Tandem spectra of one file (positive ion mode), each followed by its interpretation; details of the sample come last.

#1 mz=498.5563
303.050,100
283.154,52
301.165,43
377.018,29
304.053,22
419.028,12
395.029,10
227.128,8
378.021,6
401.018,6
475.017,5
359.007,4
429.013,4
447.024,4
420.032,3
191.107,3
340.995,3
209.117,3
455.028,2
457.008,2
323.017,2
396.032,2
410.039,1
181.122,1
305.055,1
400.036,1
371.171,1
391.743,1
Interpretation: No annotation. RT 4.6 min.

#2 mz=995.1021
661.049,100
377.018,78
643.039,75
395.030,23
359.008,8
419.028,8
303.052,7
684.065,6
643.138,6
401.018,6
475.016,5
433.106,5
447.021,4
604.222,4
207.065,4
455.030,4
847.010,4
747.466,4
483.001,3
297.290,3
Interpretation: Unknown. RT 4.6 min.

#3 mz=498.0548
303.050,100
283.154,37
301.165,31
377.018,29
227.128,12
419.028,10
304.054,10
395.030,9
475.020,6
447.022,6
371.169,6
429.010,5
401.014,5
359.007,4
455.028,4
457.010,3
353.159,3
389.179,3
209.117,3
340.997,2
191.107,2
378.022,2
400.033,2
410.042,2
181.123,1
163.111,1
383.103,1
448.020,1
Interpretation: No confident match or formula. RT 4.6 min.

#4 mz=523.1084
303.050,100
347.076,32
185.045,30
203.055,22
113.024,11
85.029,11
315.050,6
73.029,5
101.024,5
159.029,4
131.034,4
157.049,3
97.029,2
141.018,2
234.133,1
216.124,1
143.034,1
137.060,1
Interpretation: Ion C23H23O14+, likely [M+H]+ of C23H22O14; structure open. RT 4.7 min.
Peaks: 73.029 C3H5O2+ | 85.029 C4H5O2+ | 101.024 C4H5O3+ | 113.024 C5H5O3+ | 185.045 C8H9O5+ | 203.055 C8H11O6+ | 303.050 C15H11O7+ | 315.050 C16H11O7+ | 347.076 C17H15O8+
Ranked candidates for C23H22O14 [M+H]+: 0.11 O=C(OCCO)C1OC(Oc2c(-c3ccc(O)c(O)c3)oc3cc(O)cc(O)c3c2=O)C(O)C(O)C1O (in silico) | 0.89 something else

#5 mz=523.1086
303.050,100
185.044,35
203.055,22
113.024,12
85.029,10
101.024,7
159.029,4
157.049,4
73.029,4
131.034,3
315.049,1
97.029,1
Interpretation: Ion C23H23O14+, likely [M+H]+ of C23H22O14; structure open. Likely class: Flavonoids. RT 4.7 min.
Peaks: 85.029 C4H5O2+ | 101.024 C4H5O3+ | 113.024 C5H5O3+ | 185.044 C8H9O5+ | 203.055 C8H11O6+ | 303.050 C15H11O7+
Ranked candidates for C23H22O14 [M+H]+: 0.11 O=C(OCCO)C1OC(Oc2c(-c3ccc(O)c(O)c3)oc3cc(O)cc(O)c3c2=O)C(O)C(O)C1O (in silico) | 0.89 something else

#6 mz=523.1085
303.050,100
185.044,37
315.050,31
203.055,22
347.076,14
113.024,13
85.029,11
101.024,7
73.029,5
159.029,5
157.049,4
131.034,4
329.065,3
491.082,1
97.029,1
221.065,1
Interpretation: Ion C23H23O14+, likely [M+H]+ of C23H22O14; structure open. Likely class: Flavonoids. RT 4.7 min.
Peaks: 73.029 C3H5O2+ | 85.029 C4H5O2+ | 101.024 C4H5O3+ | 113.024 C5H5O3+ | 157.049 C7H9O4+ | 159.029 C6H7O5+ | 185.044 C8H9O5+ | 203.055 C8H11O6+ | 303.050 C15H11O7+ | 315.050 C16H11O7+ | 347.076 C17H15O8+
Ranked candidates for C23H22O14 [M+H]+: 0.11 O=C(OCCO)C1OC(Oc2c(-c3ccc(O)c(O)c3)oc3cc(O)cc(O)c3c2=O)C(O)C(O)C1O (in silico) | 0.89 something else

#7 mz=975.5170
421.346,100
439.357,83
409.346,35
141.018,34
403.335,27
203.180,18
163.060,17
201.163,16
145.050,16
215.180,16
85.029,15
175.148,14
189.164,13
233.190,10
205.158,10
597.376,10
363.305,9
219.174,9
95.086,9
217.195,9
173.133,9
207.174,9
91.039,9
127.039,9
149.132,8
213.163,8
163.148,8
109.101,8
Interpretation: Ion C48H79O20+, likely [M+H]+ of C48H78O20; structure open. RT 4.7 min.
Peaks: 85.029 C4H5O2+ | 91.039 C3H7O3+ | 95.086 C7H11+ | 109.101 C8H13+ | 127.039 C6H7O3+ | 141.018 C6H5O4+ | 145.050 C6H9O4+ | 149.132 C11H17+ | 163.060 C6H11O5+ | 163.148 C12H19+ | 173.133 C13H17+ | 175.148 C13H19+ | 201.163 C15H21+ | 203.180 C15H23+ | 205.158 C14H21O+ | 207.174 C14H23O+ | 213.163 C16H21+ | 215.180 C16H23+ | 217.195 C16H25+ | 219.174 C15H23O+ | 233.190 C16H25O+ | 363.305 C27H39+ | 403.335 C30H43+ | 409.346 C29H45O+ | 421.346 C30H45O+ | 439.357 C30H47O2+ | 597.376 C36H53O7+

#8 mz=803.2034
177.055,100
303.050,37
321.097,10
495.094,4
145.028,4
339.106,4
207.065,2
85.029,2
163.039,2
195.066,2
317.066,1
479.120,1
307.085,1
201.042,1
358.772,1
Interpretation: Ion C37H39O20+, likely [M+H]+ of C37H38O20; structure open. Likely class: Flavonoids. RT 4.7 min.
Peaks: 177.055 C10H9O3+ | 303.050 C15H11O7+ | 321.097 C16H17O7+
Ranked candidates for C37H38O20 [M+H]+: 0.18 COc1cc(C=CC(=O)OCC2OC(OC3C(Oc4c(-c5ccc(O)c(O)c5)oc5cc(O)cc(O)c5c4=O)OC(CO)C(O)C3O)C(O)C(O)C2O)ccc1O | 0.14 COc1cc(C=CC(=O)OCC2OC(Oc3c(-c4ccc(O)c(O)c4)oc4cc(O)cc(O)c4c3=O)C(OC3OC(CO)C(O)C(O)C3O)C(O)C2O)ccc1O | 0.04 COc1cc(C=CC(=O)OC2C(Oc3c(-c4ccc(O)c(O)c4)oc4cc(OC5OC(CO)C(O)C(O)C5O)cc(O)c4c3=O)OC(CO)C(O)C2O)ccc1O | 0.64 something else

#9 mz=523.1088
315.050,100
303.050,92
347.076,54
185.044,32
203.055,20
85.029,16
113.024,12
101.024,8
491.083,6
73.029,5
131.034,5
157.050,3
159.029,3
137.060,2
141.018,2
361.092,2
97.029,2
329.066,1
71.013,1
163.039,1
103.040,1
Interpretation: Ion C23H23O14+, likely [M+H]+ of C23H22O14; structure open. Likely class: Flavonoids. RT 4.7 min.
Peaks: 73.029 C3H5O2+ | 85.029 C4H5O2+ | 101.024 C4H5O3+ | 113.024 C5H5O3+ | 131.034 C5H7O4+ | 185.044 C8H9O5+ | 203.055 C8H11O6+ | 303.050 C15H11O7+ | 315.050 C16H11O7+ | 347.076 C17H15O8+ | 491.083 C22H19O13+ (loss of CH4O)
Ranked candidates for C23H22O14 [M+H]+: 0.11 O=C(OCCO)C1OC(Oc2c(-c3ccc(O)c(O)c3)oc3cc(O)cc(O)c3c2=O)C(O)C(O)C1O (in silico) | 0.89 something else

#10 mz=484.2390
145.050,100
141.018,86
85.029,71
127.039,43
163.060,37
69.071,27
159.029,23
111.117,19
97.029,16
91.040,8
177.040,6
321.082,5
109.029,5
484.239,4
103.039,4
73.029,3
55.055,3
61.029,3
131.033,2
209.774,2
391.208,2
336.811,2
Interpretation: Ion C20H38NO12+, likely [M+NH4]+ of C20H34O12; structure open. RT 4.7 min.
Peaks: 69.071 C5H9+ | 85.029 C4H5O2+ | 91.040 C3H7O3+ | 97.029 C5H5O2+ | 109.029 C6H5O2+ | 111.117 C8H15+ | 127.039 C6H7O3+ | 141.018 C6H5O4+ | 145.050 C6H9O4+ | 159.029 C6H7O5+ | 163.060 C6H11O5+ | 177.040 C6H9O6+ | 484.239 C20H38NO12+ precursor

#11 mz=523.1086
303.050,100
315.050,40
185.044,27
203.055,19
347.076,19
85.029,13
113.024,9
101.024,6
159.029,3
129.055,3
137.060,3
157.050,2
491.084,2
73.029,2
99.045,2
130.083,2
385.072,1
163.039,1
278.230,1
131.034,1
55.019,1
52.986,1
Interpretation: Ion C23H23O14+, likely [M+H]+ of C23H22O14; structure open. RT 4.7 min.
Peaks: 85.029 C4H5O2+ | 101.024 C4H5O3+ | 113.024 C5H5O3+ | 185.044 C8H9O5+ | 203.055 C8H11O6+ | 303.050 C15H11O7+ | 315.050 C16H11O7+ | 347.076 C17H15O8+
Ranked candidates for C23H22O14 [M+H]+: 0.11 O=C(OCCO)C1OC(Oc2c(-c3ccc(O)c(O)c3)oc3cc(O)cc(O)c3c2=O)C(O)C(O)C1O (in silico) | 0.89 something else

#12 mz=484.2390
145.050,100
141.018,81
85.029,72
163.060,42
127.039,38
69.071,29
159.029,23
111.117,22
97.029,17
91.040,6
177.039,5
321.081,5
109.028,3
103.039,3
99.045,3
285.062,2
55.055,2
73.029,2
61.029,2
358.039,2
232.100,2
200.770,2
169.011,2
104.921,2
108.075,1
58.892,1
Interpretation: Ion C20H38NO12+, likely [M+NH4]+ of C20H34O12; structure open. RT 4.8 min.
Peaks: 69.071 C5H9+ | 85.029 C4H5O2+ | 91.040 C3H7O3+ | 97.029 C5H5O2+ | 111.117 C8H15+ | 127.039 C6H7O3+ | 141.018 C6H5O4+ | 145.050 C6H9O4+ | 159.029 C6H7O5+ | 163.060 C6H11O5+ | 177.039 C6H9O6+

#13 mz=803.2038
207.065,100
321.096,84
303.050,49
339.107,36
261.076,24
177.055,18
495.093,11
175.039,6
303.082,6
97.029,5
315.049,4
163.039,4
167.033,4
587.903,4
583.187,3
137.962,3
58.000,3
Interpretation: Ion C37H39O20+, likely [M+H]+ of C37H38O20; structure open. Likely class: Flavonoids. RT 4.8 min.
Peaks: 97.029 C5H5O2+ | 175.039 C10H7O3+ | 177.055 C10H9O3+ | 207.065 C11H11O4+ | 261.076 C14H13O5+ | 303.050 C15H11O7+ | 321.096 C16H17O7+ | 339.107 C16H19O8+ | 495.093 C25H19O11+

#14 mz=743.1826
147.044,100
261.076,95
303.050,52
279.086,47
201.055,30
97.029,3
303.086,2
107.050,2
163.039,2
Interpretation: Composition C35H35O18+; not identified further. Likely class: Flavonoids. RT 4.8 min.
Peaks: 147.044 C9H7O2+ | 201.055 C12H9O3+ | 261.076 C14H13O5+ | 279.086 C14H15O6+ | 303.050 C15H11O7+

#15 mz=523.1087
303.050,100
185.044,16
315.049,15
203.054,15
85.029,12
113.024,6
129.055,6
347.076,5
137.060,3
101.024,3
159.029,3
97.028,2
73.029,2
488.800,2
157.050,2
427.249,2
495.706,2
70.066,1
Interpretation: Ion C23H23O14+, likely [M+H]+ of C23H22O14; structure open. Likely class: Flavonoids. RT 4.8 min.
Peaks: 85.029 C4H5O2+ | 113.024 C5H5O3+ | 129.055 C6H9O3+ | 185.044 C8H9O5+ | 203.054 C8H11O6+ | 303.050 C15H11O7+ | 315.049 C16H11O7+ | 347.076 C17H15O8+
Ranked candidates for C23H22O14 [M+H]+: 0.11 O=C(OCCO)C1OC(Oc2c(-c3ccc(O)c(O)c3)oc3cc(O)cc(O)c3c2=O)C(O)C(O)C1O (in silico) | 0.89 something else

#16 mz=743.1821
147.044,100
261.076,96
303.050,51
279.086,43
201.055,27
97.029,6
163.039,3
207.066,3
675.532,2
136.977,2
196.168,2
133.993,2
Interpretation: Composition C35H35O18+; not identified further. Likely class: Flavonoids. RT 4.8 min.
Peaks: 97.029 C5H5O2+ | 147.044 C9H7O2+ | 201.055 C12H9O3+ | 261.076 C14H13O5+ | 279.086 C14H15O6+ | 303.050 C15H11O7+

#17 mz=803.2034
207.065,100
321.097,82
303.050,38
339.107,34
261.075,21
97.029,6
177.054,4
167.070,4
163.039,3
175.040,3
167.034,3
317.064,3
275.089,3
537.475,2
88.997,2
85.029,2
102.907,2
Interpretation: Composition C37H39O20+; not identified further. Likely class: Flavonoids. RT 4.8 min.
Peaks: 97.029 C5H5O2+ | 177.054 C10H9O3+ | 207.065 C11H11O4+ | 261.075 C14H13O5+ | 303.050 C15H11O7+ | 321.097 C16H17O7+ | 339.107 C16H19O8+

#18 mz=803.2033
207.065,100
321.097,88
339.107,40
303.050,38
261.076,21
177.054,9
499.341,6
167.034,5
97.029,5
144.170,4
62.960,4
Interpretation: Ion C37H39O20+, likely [M+H]+ of C37H38O20; structure open. Likely class: Flavonoids. RT 4.8 min.
Peaks: 97.029 C5H5O2+ | 167.034 C8H7O4+ | 177.054 C10H9O3+ | 207.065 C11H11O4+ | 261.076 C14H13O5+ | 303.050 C15H11O7+ | 321.097 C16H17O7+ | 339.107 C16H19O8+

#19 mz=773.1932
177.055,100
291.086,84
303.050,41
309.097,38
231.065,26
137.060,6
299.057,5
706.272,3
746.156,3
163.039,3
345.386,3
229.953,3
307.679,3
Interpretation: Ion C36H37O19+, likely [M+H]+ of C36H36O19; structure open. Likely class: Flavonoids. RT 4.8 min.
Peaks: 137.060 C8H9O2+ | 177.055 C10H9O3+ | 231.065 C13H11O4+ | 291.086 C15H15O6+ | 299.057 C16H11O6+ | 303.050 C15H11O7+ | 309.097 C15H17O7+
Ranked candidates for C36H36O19 [M+H]+: 0.16 COc1cc(C=CC(=O)OC2C(OCC3OC(Oc4c(-c5ccc(O)c(O)c5)oc5cc(O)cc(O)c5c4=O)C(O)C(O)C3O)OCC(O)C2O)ccc1O | 0.04 COc1cc(C=CC(=O)OCC2(O)COC(OC3C(Oc4c(-c5ccc(O)c(O)c5)oc5cc(O)cc(O)c5c4=O)OC(CO)C(O)C3O)C2O)ccc1O (in silico) | 0.80 something else

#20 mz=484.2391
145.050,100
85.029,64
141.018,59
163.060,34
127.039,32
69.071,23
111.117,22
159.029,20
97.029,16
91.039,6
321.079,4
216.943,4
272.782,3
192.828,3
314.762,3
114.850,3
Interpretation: Ion C20H38NO12+, likely [M+NH4]+ of C20H34O12; structure open. RT 4.9 min.
Peaks: 69.071 C5H9+ | 85.029 C4H5O2+ | 91.039 C3H7O3+ | 97.029 C5H5O2+ | 111.117 C8H15+ | 127.039 C6H7O3+ | 141.018 C6H5O4+ | 145.050 C6H9O4+ | 159.029 C6H7O5+ | 163.060 C6H11O5+

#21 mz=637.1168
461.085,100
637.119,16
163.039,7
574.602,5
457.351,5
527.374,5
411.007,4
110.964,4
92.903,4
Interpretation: Unknown. RT 5.0 min.

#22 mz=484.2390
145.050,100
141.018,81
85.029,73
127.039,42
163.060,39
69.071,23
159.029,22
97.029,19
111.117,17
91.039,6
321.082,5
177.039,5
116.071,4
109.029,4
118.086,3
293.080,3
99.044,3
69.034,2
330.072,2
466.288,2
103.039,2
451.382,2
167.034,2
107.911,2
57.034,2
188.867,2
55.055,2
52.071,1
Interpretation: Ion C20H38NO12+, likely [M+NH4]+ of C20H34O12; structure open. RT 5.0 min.
Peaks: 69.071 C5H9+ | 85.029 C4H5O2+ | 91.039 C3H7O3+ | 97.029 C5H5O2+ | 111.117 C8H15+ | 127.039 C6H7O3+ | 141.018 C6H5O4+ | 145.050 C6H9O4+ | 159.029 C6H7O5+ | 163.060 C6H11O5+ | 177.039 C6H9O6+

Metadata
Organism or sample type: Arachis hypogaea
MS platform: Orbitrap Fusion
Setting: botanical garden, adult live plants
Study: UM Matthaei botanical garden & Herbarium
